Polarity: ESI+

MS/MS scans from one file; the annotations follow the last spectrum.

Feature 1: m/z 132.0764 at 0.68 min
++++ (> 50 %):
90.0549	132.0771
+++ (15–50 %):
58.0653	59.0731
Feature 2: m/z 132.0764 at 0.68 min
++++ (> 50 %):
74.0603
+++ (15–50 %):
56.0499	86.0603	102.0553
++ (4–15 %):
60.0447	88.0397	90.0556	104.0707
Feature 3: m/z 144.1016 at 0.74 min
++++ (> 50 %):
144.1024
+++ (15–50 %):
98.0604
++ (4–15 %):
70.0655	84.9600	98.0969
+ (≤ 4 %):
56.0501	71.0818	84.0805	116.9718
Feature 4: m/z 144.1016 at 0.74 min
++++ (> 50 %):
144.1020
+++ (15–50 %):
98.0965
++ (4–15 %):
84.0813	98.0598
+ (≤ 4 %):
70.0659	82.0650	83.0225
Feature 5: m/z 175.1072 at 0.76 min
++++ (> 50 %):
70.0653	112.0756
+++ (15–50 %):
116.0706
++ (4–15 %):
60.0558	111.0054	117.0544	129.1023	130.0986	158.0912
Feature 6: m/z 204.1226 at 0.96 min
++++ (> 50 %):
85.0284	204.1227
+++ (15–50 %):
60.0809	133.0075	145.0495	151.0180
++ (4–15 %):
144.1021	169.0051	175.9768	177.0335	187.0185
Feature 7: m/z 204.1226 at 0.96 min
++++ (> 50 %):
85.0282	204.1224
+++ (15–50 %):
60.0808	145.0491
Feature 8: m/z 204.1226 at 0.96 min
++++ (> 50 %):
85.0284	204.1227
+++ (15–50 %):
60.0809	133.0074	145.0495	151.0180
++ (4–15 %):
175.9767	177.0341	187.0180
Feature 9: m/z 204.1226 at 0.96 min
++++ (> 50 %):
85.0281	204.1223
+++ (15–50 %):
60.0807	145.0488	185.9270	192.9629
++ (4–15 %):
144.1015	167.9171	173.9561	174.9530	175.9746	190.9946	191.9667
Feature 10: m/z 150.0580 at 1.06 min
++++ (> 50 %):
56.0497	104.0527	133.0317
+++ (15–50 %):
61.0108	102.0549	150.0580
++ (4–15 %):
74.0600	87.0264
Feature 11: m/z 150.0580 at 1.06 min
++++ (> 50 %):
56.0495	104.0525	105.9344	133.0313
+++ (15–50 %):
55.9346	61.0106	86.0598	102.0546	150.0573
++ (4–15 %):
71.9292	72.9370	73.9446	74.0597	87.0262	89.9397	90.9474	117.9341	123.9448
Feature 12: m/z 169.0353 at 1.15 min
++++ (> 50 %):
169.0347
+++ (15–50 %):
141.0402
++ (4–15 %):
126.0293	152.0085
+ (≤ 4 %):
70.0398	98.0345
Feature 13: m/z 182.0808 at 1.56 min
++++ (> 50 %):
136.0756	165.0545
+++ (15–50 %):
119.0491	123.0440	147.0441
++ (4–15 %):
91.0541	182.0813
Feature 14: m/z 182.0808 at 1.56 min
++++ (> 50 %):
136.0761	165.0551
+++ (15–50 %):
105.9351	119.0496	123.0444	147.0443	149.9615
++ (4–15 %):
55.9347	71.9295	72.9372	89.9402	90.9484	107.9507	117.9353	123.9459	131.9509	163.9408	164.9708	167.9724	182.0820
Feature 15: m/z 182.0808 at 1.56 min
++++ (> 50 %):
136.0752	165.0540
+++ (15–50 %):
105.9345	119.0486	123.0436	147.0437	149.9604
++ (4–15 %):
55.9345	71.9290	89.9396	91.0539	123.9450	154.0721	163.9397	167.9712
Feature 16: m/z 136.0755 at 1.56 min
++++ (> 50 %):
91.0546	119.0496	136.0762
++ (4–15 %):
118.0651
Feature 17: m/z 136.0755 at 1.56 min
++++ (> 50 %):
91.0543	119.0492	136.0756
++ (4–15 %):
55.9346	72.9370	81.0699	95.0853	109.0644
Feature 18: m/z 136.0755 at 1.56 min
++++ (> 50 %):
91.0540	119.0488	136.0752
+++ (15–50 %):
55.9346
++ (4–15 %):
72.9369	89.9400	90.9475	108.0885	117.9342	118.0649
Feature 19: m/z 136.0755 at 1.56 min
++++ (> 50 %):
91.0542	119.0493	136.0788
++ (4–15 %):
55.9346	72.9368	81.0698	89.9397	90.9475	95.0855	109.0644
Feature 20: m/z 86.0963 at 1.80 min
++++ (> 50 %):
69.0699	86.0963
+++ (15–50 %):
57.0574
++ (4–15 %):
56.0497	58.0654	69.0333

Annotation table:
1 (132.0764): Ion C4H10N3O2+, likely [M+H]+ of C4H9N3O2; structure open. Class: Carboxylic acids and derivatives.
Assigned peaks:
  132.0771 = C4H10N3O2+ precursor
  90.0549 = C3H8NO2+ loss of CH2N2
  58.0653 = C3H8N+ loss of CH2N2O2
Chance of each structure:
  0.44 Creatine, CN(CC(=O)O)C(=N)N as [M+H]+
  0.04 5,6-Dihydrouracil, O=C1CCNC(=O)N1 as [M+NH4]+
  0.52 something else
2 (132.0764): Composition C4H10N3O2+; not identified further. Another ion of the same compound would help confirm this.
Assigned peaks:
  90.0556 = C3H8NO2+ loss of CH2N2
  88.0397 = C3H6NO2+ loss of CH4N2
  74.0603 = C3H8NO+ loss of CH2N2O
  60.0447 = C2H6NO+ loss of C2H4N2O
  56.0499 = C3H6N+ loss of CH4N2O2
3 (144.1016): Composition C7H14NO2+; not identified further.
Assigned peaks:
  144.1024 = C7H14NO2+ precursor
  98.0969 = C6H12N+ loss of CH2O2
  98.0604 = C5H8NO+ loss of C2H6O
  84.0805 = C5H10N+ loss of C2H4O2
  70.0655 = C4H8N+ loss of C3H6O2
  56.0501 = C3H6N+ loss of C4H8O2
4 (144.1016): Composition C7H14NO2+; not identified further.
Assigned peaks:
  144.1020 = C7H14NO2+ precursor
  98.0965 = C6H12N+ loss of CH2O2
  98.0598 = C5H8NO+ loss of C2H6O
  84.0813 = C5H10N+ loss of C2H4O2
  82.0650 = C5H8N+ loss of C2H6O2
  70.0659 = C4H8N+ loss of C3H6O2
5 (175.1072): Ion C7H15N2O3+, likely [M+H]+ of C7H14N2O3; structure open. Class: Carboxylic acids and derivatives.
Assigned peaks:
  129.1023 = C6H13N2O+ loss of CH2O2
  117.0544 = C5H9O3+ loss of C2H6N2
  116.0706 = C5H10NO2+ loss of C2H5NO
  112.0756 = C6H10NO+ loss of CH5NO2
  70.0653 = C4H8N+
6 (204.1226): Composition C9H18NO4+; not identified further.
Assigned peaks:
  204.1227 = C9H18NO4+ precursor
  145.0495 = C6H9O4+ loss of C3H9N
  144.1021 = C7H14NO2+ loss of C2H4O2
  85.0284 = C4H5O2+
  60.0809 = C3H10N+
Chance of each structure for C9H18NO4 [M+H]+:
  0.30 Acetylcarnitine, CC(=O)OC(CC(=O)O)C[N+](C)(C)C
  0.70 something else
7 (204.1226): Composition C9H18NO4+; not identified further. Class: Carboxylic acids and derivatives.
Assigned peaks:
  204.1224 = C9H18NO4+ precursor
  145.0491 = C6H9O4+ loss of C3H9N
  85.0282 = C4H5O2+
  60.0808 = C3H10N+
8 (204.1226): Composition C9H18NO4+; not identified further.
Assigned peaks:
  204.1227 = C9H18NO4+ precursor
  145.0495 = C6H9O4+ loss of C3H9N
  85.0284 = C4H5O2+
  60.0809 = C3H10N+
Chance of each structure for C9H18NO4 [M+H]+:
  0.30 Acetylcarnitine, CC(=O)OC(CC(=O)O)C[N+](C)(C)C
  0.70 something else
9 (204.1226): Composition C9H18NO4+; not identified further.
Assigned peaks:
  204.1223 = C9H18NO4+ precursor
  145.0488 = C6H9O4+ loss of C3H9N
  144.1015 = C7H14NO2+ loss of C2H4O2
  85.0281 = C4H5O2+
  60.0807 = C3H10N+
10 (150.0580): [M+H]+ of Methionine (C5H11NO2S); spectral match. CSCCC(N)C(=O)O. Belongs to Carboxylic acids and derivatives.
Assigned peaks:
  150.0580 = C5H12NO2S+ precursor
  133.0317 = C5H9O2S+ loss of NH3
  104.0527 = C4H10NS+ loss of CH2O2
  102.0549 = C4H8NO2+ loss of CH4S
  87.0264 = C4H7S+ loss of CH5NO2
  74.0600 = C3H8NO+ loss of C2H4OS
  61.0108 = C2H5S+ loss of C3H7NO2
  56.0497 = C3H6N+ loss of C2H6O2S
11 (150.0580): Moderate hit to Methionine, CSCCC(N)C(=O)O; C5H11NO2S as [M+H]+. The formula is firmer than the structure. Class: Organic acids and derivatives > Carboxylic acids and derivatives.
Assigned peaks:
  150.0573 = C5H12NO2S+ precursor
  133.0313 = C5H9O2S+ loss of NH3
  104.0525 = C4H10NS+ loss of CH2O2
  102.0546 = C4H8NO2+ loss of CH4S
  87.0262 = C4H7S+ loss of CH5NO2
  74.0597 = C3H8NO+ loss of C2H4OS
  61.0106 = C2H5S+ loss of C3H7NO2
  56.0495 = C3H6N+ loss of C2H6O2S
12 (169.0353): C5H4N4O3, seen as [M+H]+. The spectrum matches Uric acid, O=c1[nH]c(=O)c2[nH]c(=O)[nH]c2[nH]1 (MSI level 2). Belongs to Organoheterocyclic compounds > Imidazopyrimidines.
Assigned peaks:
  169.0347 = C5H5N4O3+ precursor
  141.0402 = C4H5N4O2+ loss of CO
  126.0293 = C4H4N3O2+ loss of HNCO
  98.0345 = C3H4N3O+ loss of C2HNO2
13 (182.0808): [M+H]+ of Tyrosine (C9H11NO3); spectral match. NC(Cc1ccc(O)cc1)C(=O)O. Belongs to Organic acids and derivatives / Carboxylic acids and derivatives.
Assigned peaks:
  182.0813 = C9H12NO3+ precursor
  165.0545 = C9H9O3+ loss of NH3
  147.0441 = C9H7O2+ loss of H2O + NH3
  136.0756 = C8H10NO+ loss of CH2O2
  123.0440 = C7H7O2+ loss of C2H5NO
  119.0491 = C8H7O+ loss of CH5NO2
  91.0541 = C7H7+ loss of C2H5NO3
14 (182.0808): [M+H]+ of C9H11NO3: Tyrosine, NC(Cc1ccc(O)cc1)C(=O)O. Class: Carboxylic acids and derivatives.
Assigned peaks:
  182.0820 = C9H12NO3+ precursor
  165.0551 = C9H9O3+ loss of NH3
  147.0443 = C9H7O2+ loss of H2O + NH3
  136.0761 = C8H10NO+ tyrosine immonium
  123.0444 = C7H7O2+ loss of C2H5NO
  119.0496 = C8H7O+ loss of CH5NO2
Chance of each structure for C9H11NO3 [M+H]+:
  0.99 Tyrosine, NC(Cc1ccc(O)cc1)C(=O)O
  0.01 something else
15 (182.0808): [M+H]+ of C9H11NO3: Tyrosine, NC(Cc1ccc(O)cc1)C(=O)O. Class: Carboxylic acids and derivatives.
Assigned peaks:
  165.0540 = C9H9O3+ loss of NH3
  147.0437 = C9H7O2+ loss of H2O + NH3
  136.0752 = C8H10NO+ tyrosine immonium
  123.0436 = C7H7O2+ loss of C2H5NO
  119.0486 = C8H7O+ loss of CH5NO2
  91.0539 = C7H7+ benzyl/tropylium
Chance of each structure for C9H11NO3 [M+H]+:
  1.00 Tyrosine, NC(Cc1ccc(O)cc1)C(=O)O
  0.00 something else
16 (136.0755): Composition C8H10NO+; not identified further. May be an in-source fragment.
Assigned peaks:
  136.0762 = C8H10NO+ precursor
  119.0496 = C8H7O+ loss of NH3
  118.0651 = C8H8N+ loss of H2O
  91.0546 = C7H7+ loss of CH3NO
17 (136.0755): Composition C8H10NO+; not identified further. May be an in-source fragment.
Assigned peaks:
  136.0756 = C8H10NO+ precursor
  119.0492 = C8H7O+ loss of NH3
  109.0644 = C7H9O+ loss of HCN
  91.0543 = C7H7+ loss of CH3NO
  81.0699 = C6H9+ loss of C2HNO
18 (136.0755): Composition C8H10NO+; not identified further. May be an in-source fragment.
Assigned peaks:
  136.0752 = C8H10NO+ precursor
  119.0488 = C8H7O+ loss of NH3
  118.0649 = C8H8N+ loss of H2O
  91.0540 = C7H7+ loss of CH3NO
19 (136.0755): Composition C8H10NO+; not identified further. May be an in-source fragment.
Assigned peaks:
  119.0493 = C8H7O+ loss of NH3
  109.0644 = C7H9O+ loss of HCN
  91.0542 = C7H7+ loss of CH3NO
  81.0698 = C6H9+ loss of C2HNO
20 (86.0963): Ion C5H12N+, likely [M+H]+ of C5H11N; structure open.
Assigned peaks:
  86.0963 = C5H12N+ precursor
  69.0699 = C5H9+ loss of NH3
  58.0654 = C3H8N+ loss of C2H4
  56.0497 = C3H6N+ loss of C2H6
Chance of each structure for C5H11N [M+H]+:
  0.39 Piperidine, C1CCNCC1
  0.10 3-methylbutan-1-imine, CC(C)CC=N
  0.04 2-methylbutan-1-imine, CCC(C)C=N
  0.47 something else
